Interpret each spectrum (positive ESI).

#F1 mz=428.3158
strong (>30%): 120.0808 [C8H10N+] 166.0859 [C9H12NO2+]
medium (5-30%): 81.0704 [C6H9+] 85.0289 [C4H5O2+] 95.0859 [C7H11+] 428.3129 [C27H42NO3+ (precursor)]
weak (<5%): 67.0549 [C5H7+] 121.0841
Assignment: [M+H]+ of FA 18:2 amide of phenylalanine, C27H41NO3; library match, given at the level the spectrum supports. Retention time: 4.8 min.

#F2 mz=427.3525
strong (>30%): 84.0449 [C4H6NO+] 129.0658 [C5H9N2O2+] 130.0498 [C5H8NO3+] 147.0761 [C5H11N2O3+] 296.3309 [C20H42N+ (C4H5NO4 lost)]
medium (5-30%): 57.0706 [C4H9+] 58.0659 [C3H8N+] 71.0862 [C5H11+] 83.0609 [C4H7N2+] 95.0858 [C7H11+] 100.0396 [C4H6NO2+] 101.0713 [C4H9N2O+] 116.0706 [C5H10NO2+] 132.0653 [C5H10NO3+] 297.3340 298.3097 427.3525 [C24H47N2O4+ (precursor)]
weak (<5%): 85.1017 [C6H13+]
Assignment: Ion C24H47N2O4+, likely [M+H]+ of C24H46N2O4; structure open. Likely class: Carboxylic acids and derivatives. (p = 0.97). Retention time: 5.4 min.

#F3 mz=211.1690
strong (>30%): 67.0549 [C5H7+ (C8H16O2 lost)] 69.0705 [C5H9+ (C8H14O2 lost)] 81.0704 [C6H9+ (C7H14O2 lost)] 83.0860 [C6H11+ (C7H12O2 lost)] 95.0859 [C7H11+ (C6H12O2 lost)] 109.1014 [C8H13+ (C5H10O2 lost)] 175.1479 [C13H19+ (2 H2O lost)]
medium (5-30%): 55.0550 [C4H7+ (C9H16O2 lost)] 93.0702 [C7H9+ (C6H14O2 lost)] 97.0651 [C6H9O+ (C7H14O lost)] 97.1015 [C7H13+ (C6H10O2 lost)] 108.9267 119.0857 133.1011 [C10H13+ (C3H10O2 lost)] 147.1167 [C11H15+ (C2H8O2 lost)] 151.1480 [C11H19+ (C2H4O2 lost)] 193.1587 [C13H21O+ (H2O lost)] 211.1687 [C13H23O2+ (precursor)]
Assignment: Composition C13H23O2+; not identified further. (p = 1.00). Retention time: 5.4 min.

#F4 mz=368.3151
strong (>30%): 86.0969 [C5H12N+] 132.1016 [C6H14NO2+]
medium (5-30%): 69.0705 [C5H9+] 368.3138 [C22H42NO3+ (precursor)]
weak (<5%): 81.0705 [C6H9+]
Assignment: Lipid FA 16:1 amide of leucine (C22H41NO3, [M+H]+); chains and positions are not fixed. (p = 0.94). Retention time: 5.0 min.

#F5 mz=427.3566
strong (>30%): 165.0908 [C10H13O2+]
medium (5-30%): 69.0705 [C5H9+] 81.0703 [C6H9+] 83.0860 [C6H11+] 85.0289 [C4H5O2+] 97.1018 [C7H13+] 109.1012 [C8H13+] 191.1060 205.1217 427.3575 [C29H47O2+ (precursor)]
weak (<5%): 95.0859 [C7H11+] 203.1067 [C13H15O2+]
Assignment: Composition C29H47O2+; not identified further. (p = 0.99). Retention time: 4.7 min.

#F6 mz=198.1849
strong (>30%): 69.0705 [C5H9+ (C7H15NO lost)] 74.0970 [C4H12N+ (C8H12O lost)] 81.0704 [C6H9+ (C6H15NO lost)] 83.0860 [C6H11+ (C6H13NO lost)] 97.1015 [C7H13+ (C5H11NO lost)] 100.0760 [C5H10NO+ (C7H14 lost)] 107.0858 [C8H11+ (C4H13NO lost)] 114.0913 [C6H12NO+ (C6H12 lost)] 116.9679 163.1478 [C12H19+ (H2O + NH3 lost)] 181.1586 [C12H21O+ (NH3 lost)] 198.1848 [C12H24NO+ (precursor)]
medium (5-30%): 55.0549 [C4H7+ (C8H17NO lost)] 95.0857 [C7H11+ (C5H13NO lost)] 97.0653 [C6H9O+ (C6H15N lost)] 98.0966 [C6H12N+ (C6H12O lost)] 121.1013 [C9H13+ (C3H11NO lost)] 128.1068 [C7H14NO+ (C5H10 lost)]
Assignment: Composition C12H24NO+; not identified further. (p = 1.00). Retention time: 5.7 min.
Chance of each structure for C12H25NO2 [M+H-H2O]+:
- 3-hydroxydodecanamide, CCCCCCCCCC(O)CC(N)=O (0.07)
- CCCCCCC(O)CCCCC(N)=O (in silico) (0.03)
- other (0.90)

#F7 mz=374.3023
strong (>30%): 374.3028 [C22H41NNaO2+ (precursor)]
medium (5-30%): 58.0657 [C3H8N+] 69.0706 [C5H9+] 81.0704 [C6H9+]
weak (<5%): 55.0550 [C4H7+] 79.0547 [C6H7+] 95.0859 [C7H11+] 106.0826 109.0545 139.1230 238.9994
Assignment: Composition C22H41NNaO2+; not identified further. Another ion of the same compound would help confirm this. (p = 0.98). Retention time: 4.6 min.

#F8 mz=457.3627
strong (>30%): 84.0812 [C5H10N+] 98.0967 [C6H12N+]
medium (5-30%): 143.1178 [C7H15N2O+] 173.1281 [C8H17N2O2+] 219.1335 [C9H19N2O4+] 439.3520 457.3613 [C25H49N2O5+ (precursor)]
Assignment: Ion C25H49N2O5+, likely [M+H]+ of C25H48N2O5; structure open. (p = 0.95). Retention time: 4.8 min.

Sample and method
Organism: Homo sapiens
Mass spectrometer: Q-Exactive MS
Study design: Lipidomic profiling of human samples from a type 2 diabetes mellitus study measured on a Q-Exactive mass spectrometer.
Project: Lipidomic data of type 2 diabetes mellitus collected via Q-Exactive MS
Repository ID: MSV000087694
